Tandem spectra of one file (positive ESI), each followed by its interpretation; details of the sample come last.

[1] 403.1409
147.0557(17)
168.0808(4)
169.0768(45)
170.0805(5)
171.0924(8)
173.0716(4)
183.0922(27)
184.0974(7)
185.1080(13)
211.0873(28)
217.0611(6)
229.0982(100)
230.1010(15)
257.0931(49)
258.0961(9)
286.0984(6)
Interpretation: Level 3: related to the [M+H-H2O]+ ion of Tryptoquivaline Q, CC1(C)NC2N(C1=O)c1ccccc1C2(O)CC(C(=O)O)n1cnc2ccccc2c1=O, with -CH2 (-14.0157 Da). That gives C22H19N4O4+. RT = 234 s.
Fragment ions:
  m/z 147.0557 C8H7N2O+
  m/z 168.0808 C12H10N+
  m/z 169.0768 C11H9N2+
  m/z 171.0924 C11H11N2+
  m/z 173.0716 C10H9N2O+
  m/z 183.0922 C12H11N2+
  m/z 185.1080 C12H13N2+
  m/z 211.0873 C13H11N2O+ (C9H8N2O3 lost)
  m/z 217.0611 C11H9N2O3+ (C11H10N2O lost)
  m/z 229.0982 C13H13N2O2+ (C9H6N2O2 lost)
  m/z 257.0931 C14H13N2O3+ (C8H6N2O lost)
  m/z 286.0984 C18H12N3O+ (C4H7NO3 lost)

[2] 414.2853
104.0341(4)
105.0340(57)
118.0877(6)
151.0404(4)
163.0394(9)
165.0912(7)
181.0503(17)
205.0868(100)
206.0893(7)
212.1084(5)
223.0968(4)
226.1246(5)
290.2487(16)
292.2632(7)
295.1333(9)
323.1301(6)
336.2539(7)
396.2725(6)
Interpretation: Best ion formula, uncertain: C22H40NO6+. Estimated probability 0.53. RT = 238 s.
Fragment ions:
  m/z 104.0341 C3H6NO3+
  m/z 105.0340 C7H5O+
  m/z 151.0404 C8H7O3+
  m/z 163.0394 C9H7O3+
  m/z 165.0912 C10H13O2+
  m/z 181.0503 C9H9O4+
  m/z 205.0868 C12H13O3+
  m/z 212.1084 C14H14NO+
  m/z 223.0968 C12H15O4+ (C10H25NO2 lost)
  m/z 290.2487 C19H32NO+ (C3H8O5 lost)
  m/z 292.2632 C19H34NO+ (C3H6O5 lost)
  m/z 336.2539 C20H34NO3+ (C2H6O3 lost)

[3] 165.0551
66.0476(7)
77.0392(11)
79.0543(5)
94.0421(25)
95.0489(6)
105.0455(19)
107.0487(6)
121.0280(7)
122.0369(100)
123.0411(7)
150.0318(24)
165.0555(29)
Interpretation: Best ion formula, uncertain: C9H9O3+. Estimated probability 0.85. RT = 250 s.
Fragment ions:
  m/z 77.0392 C6H5+ (C3H4O3 lost)
  m/z 79.0543 C6H7+ (C3H2O3 lost)
  m/z 94.0421 C6H6O+•
  m/z 95.0489 C6H7O+ (C3H2O2 lost)
  m/z 121.0280 C7H5O2+ (C2H4O lost)
  m/z 122.0369 C7H6O2+•
  m/z 150.0318 C8H6O3+•
  m/z 165.0555 C9H9O3+ (precursor)

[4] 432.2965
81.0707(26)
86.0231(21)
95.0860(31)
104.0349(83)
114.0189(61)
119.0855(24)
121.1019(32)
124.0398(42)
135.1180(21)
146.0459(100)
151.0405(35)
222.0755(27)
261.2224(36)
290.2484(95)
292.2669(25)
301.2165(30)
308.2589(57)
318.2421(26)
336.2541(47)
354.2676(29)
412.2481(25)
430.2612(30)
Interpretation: Ion C22H42NO7+, likely [M+H]+ of C22H41NO7; structure open. Likely class: Fatty Acyls. Estimated probability 0.93. RT = 250 s.
Fragment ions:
  m/z 81.0707 C6H9+
  m/z 86.0231 C3H4NO2+
  m/z 95.0860 C7H11+
  m/z 104.0349 C3H6NO3+
  m/z 114.0189 C4H4NO3+
  m/z 119.0855 C9H11+
  m/z 121.1019 C9H13+
  m/z 124.0398 C6H6NO2+
  m/z 135.1180 C10H15+
  m/z 146.0459 C5H8NO4+
  m/z 290.2484 C19H32NO+ (C3H10O6 lost)
  m/z 301.2165 C20H29O2+ (C2H13NO5 lost)
  m/z 308.2589 C19H34NO2+ (C3H8O5 lost)
  m/z 336.2541 C20H34NO3+ (C2H8O4 lost)

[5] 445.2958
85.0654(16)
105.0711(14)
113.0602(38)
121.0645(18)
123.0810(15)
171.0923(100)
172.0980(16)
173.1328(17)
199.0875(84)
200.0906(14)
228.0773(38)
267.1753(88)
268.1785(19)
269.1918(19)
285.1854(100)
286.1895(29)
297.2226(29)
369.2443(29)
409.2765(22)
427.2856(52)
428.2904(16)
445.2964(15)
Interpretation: Ion formula C27H41O5+; adduct and structure open. Likely class: Steroids and steroid derivatives. Estimated probability 0.95. RT = 251 s.
Fragment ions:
  m/z 85.0654 C5H9O+
  m/z 105.0711 C8H9+
  m/z 113.0602 C6H9O2+
  m/z 121.0645 C8H9O+
  m/z 173.1328 C13H17+
  m/z 267.1753 C19H23O+ (C8H18O4 lost)
  m/z 269.1918 C19H25O+ (C8H16O4 lost)
  m/z 285.1854 C19H25O2+ (C8H16O3 lost)
  m/z 297.2226 C21H29O+ (C6H12O4 lost)
  m/z 369.2443 C24H33O3+ (C3H8O2 lost)
  m/z 409.2765 C27H37O3+ (2 H2O lost)
  m/z 427.2856 C27H39O4+ (H2O lost)
  m/z 445.2964 C27H41O5+ (precursor)

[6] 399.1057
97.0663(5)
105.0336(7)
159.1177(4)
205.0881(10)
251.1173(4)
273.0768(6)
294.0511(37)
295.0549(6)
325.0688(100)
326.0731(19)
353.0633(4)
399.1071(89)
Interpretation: Ion C19H20NaO8+, likely [M+Na]+ of C19H20O8; structure open. Likely class: Benzene and substituted derivatives. Estimated probability 0.94. RT = 256 s.
Fragment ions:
  m/z 105.0336 C7H5O+
  m/z 159.1177 C12H15+
  m/z 273.0768 C15H13O5+ (C4H7NaO3 lost)
  m/z 294.0511 C15H11NaO5+•
  m/z 325.0688 C16H14NaO6+ (C3H6O2 lost)
  m/z 353.0633 C17H14NaO7+ (C2H6O lost)
  m/z 399.1071 C19H20NaO8+ (precursor)
Ranked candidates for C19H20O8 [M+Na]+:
  Pestalotione D, CCOC(=O)c1c(O)cc(C)cc1Oc1c(O)cc(OC)cc1C(=O)OC 0.16
  Ethyl Asterrate, CCOC(=O)c1c(O)cc(C)cc1Oc1c(OC)cc(O)cc1C(=O)OC 0.15
  something else 0.69

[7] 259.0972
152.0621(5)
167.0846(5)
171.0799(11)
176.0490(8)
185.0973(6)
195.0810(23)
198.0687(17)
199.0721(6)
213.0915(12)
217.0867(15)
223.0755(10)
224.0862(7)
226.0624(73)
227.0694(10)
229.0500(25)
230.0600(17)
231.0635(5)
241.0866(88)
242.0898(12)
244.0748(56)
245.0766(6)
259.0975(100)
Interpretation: Ion C15H15O4+, likely [M+H]+ of C15H14O4; structure open. Estimated probability 0.93. RT = 259 s.
Fragment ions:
  m/z 185.0973 C13H13O+ (C2H2O3 lost)
  m/z 195.0810 C14H11O+ (CH2O2 + H2O lost)
  m/z 198.0687 C13H10O2+•
  m/z 213.0915 C14H13O2+ (CH2O2 lost)
  m/z 217.0867 C13H13O3+ (C2H2O lost)
  m/z 223.0755 C15H11O2+ (2 H2O lost)
  m/z 226.0624 C14H10O3+•
  m/z 229.0500 C13H9O4+ (C2H6 lost)
  m/z 241.0866 C15H13O3+ (H2O lost)
  m/z 244.0748 C14H12O4+•
  m/z 259.0975 C15H15O4+ (precursor)

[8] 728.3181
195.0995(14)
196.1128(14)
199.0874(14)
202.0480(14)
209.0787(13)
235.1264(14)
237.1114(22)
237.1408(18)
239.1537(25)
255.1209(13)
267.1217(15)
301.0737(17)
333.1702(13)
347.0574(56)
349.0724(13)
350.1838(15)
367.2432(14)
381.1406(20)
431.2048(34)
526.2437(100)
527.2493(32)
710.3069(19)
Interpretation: Ion C39H41F3N7O4+; neutral C39H40F3N7O4, RDBE 22; structure open. RT = 260 s.
Fragment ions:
  m/z 235.1264 C10H17F2N2O2+
  m/z 333.1702 C12H22FN6O4+
  m/z 710.3069 C39H39F3N7O3+ (H2O lost)

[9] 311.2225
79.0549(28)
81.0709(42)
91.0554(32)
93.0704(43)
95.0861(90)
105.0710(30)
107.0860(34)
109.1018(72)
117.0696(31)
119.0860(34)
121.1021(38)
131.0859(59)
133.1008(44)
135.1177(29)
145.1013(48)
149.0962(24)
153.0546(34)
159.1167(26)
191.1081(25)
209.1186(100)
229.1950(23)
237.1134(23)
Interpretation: Ion formula C18H31O4+; adduct and structure open. Estimated probability 0.99. RT = 261 s.
Fragment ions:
  m/z 79.0549 C6H7+
  m/z 81.0709 C6H9+
  m/z 91.0554 C7H7+
  m/z 93.0704 C7H9+
  m/z 95.0861 C7H11+
  m/z 105.0710 C8H9+
  m/z 107.0860 C8H11+
  m/z 109.1018 C8H13+
  m/z 117.0696 C9H9+ (C9H22O4 lost)
  m/z 119.0860 C9H11+ (C9H20O4 lost)
  m/z 121.1021 C9H13+ (C9H18O4 lost)
  m/z 131.0859 C10H11+ (C8H20O4 lost)
  m/z 133.1008 C10H13+ (C8H18O4 lost)
  m/z 135.1177 C10H15+ (C8H16O4 lost)
  m/z 145.1013 C11H13+ (C7H18O4 lost)
  m/z 149.0962 C10H13O+ (C8H18O3 lost)
  m/z 153.0546 C8H9O3+ (C10H22O lost)
  m/z 159.1167 C12H15+ (C6H16O4 lost)
  m/z 209.1186 C12H17O3+ (C6H14O lost)
  m/z 229.1950 C17H25+ (CH6O4 lost)

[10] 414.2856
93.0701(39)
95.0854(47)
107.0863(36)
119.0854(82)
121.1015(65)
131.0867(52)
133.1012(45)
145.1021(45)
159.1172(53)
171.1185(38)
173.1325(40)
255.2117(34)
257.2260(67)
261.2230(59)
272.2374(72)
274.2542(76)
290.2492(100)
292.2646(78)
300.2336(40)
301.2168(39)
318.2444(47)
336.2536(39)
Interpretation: Ion formula C22H40NO6+; adduct and structure open. Estimated probability 1.00. RT = 265 s.
Fragment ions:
  m/z 93.0701 C7H9+
  m/z 95.0854 C7H11+
  m/z 107.0863 C8H11+
  m/z 119.0854 C9H11+
  m/z 121.1015 C9H13+
  m/z 131.0867 C10H11+
  m/z 133.1012 C10H13+
  m/z 145.1021 C11H13+
  m/z 159.1172 C12H15+
  m/z 173.1325 C13H17+
  m/z 255.2117 C19H27+ (C3H13NO6 lost)
  m/z 261.2230 C18H29O+ (C4H11NO5 lost)
  m/z 272.2374 C19H30N+ (C3H10O6 lost)
  m/z 274.2542 C19H32N+ (C3H8O6 lost)
  m/z 290.2492 C19H32NO+ (C3H8O5 lost)
  m/z 292.2646 C19H34NO+ (C3H6O5 lost)
  m/z 300.2336 C20H30NO+ (C2H10O5 lost)
  m/z 301.2168 C20H29O2+ (C2H11NO4 lost)
  m/z 318.2444 C20H32NO2+ (C2H8O4 lost)
  m/z 336.2536 C20H34NO3+ (C2H6O3 lost)

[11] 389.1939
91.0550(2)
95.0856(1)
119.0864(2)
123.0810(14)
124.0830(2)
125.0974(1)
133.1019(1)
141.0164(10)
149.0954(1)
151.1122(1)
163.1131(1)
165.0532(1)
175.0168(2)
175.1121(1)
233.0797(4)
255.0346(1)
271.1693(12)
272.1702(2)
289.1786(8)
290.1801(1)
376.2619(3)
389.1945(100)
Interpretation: Ion C20H30NaO6+, likely [M+Na]+ of C20H30O6; structure open. Estimated probability 0.98. RT = 267 s.
Fragment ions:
  m/z 91.0550 C7H7+
  m/z 95.0856 C7H11+
  m/z 119.0864 C9H11+
  m/z 125.0974 C8H13O+
  m/z 133.1019 C10H13+
  m/z 141.0164 C4H6NaO4+
  m/z 151.1122 C10H15O+
  m/z 163.1131 C11H15O+
  m/z 165.0532 C7H10NaO3+
  m/z 175.1121 C12H15O+
  m/z 233.0797 C11H14NaO4+ (C9H16O2 lost)
  m/z 271.1693 C18H23O2+ (C2H7NaO4 lost)
  m/z 289.1786 C16H26NaO3+ (C4H4O3 lost)
  m/z 389.1945 C20H30NaO6+ (precursor)

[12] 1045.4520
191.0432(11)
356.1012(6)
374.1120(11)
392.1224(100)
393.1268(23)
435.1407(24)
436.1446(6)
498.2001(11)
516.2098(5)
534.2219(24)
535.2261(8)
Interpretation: Unknown. RT = 276 s

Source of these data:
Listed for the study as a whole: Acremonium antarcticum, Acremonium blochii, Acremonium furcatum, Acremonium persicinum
Instrument: impact HD
Preparation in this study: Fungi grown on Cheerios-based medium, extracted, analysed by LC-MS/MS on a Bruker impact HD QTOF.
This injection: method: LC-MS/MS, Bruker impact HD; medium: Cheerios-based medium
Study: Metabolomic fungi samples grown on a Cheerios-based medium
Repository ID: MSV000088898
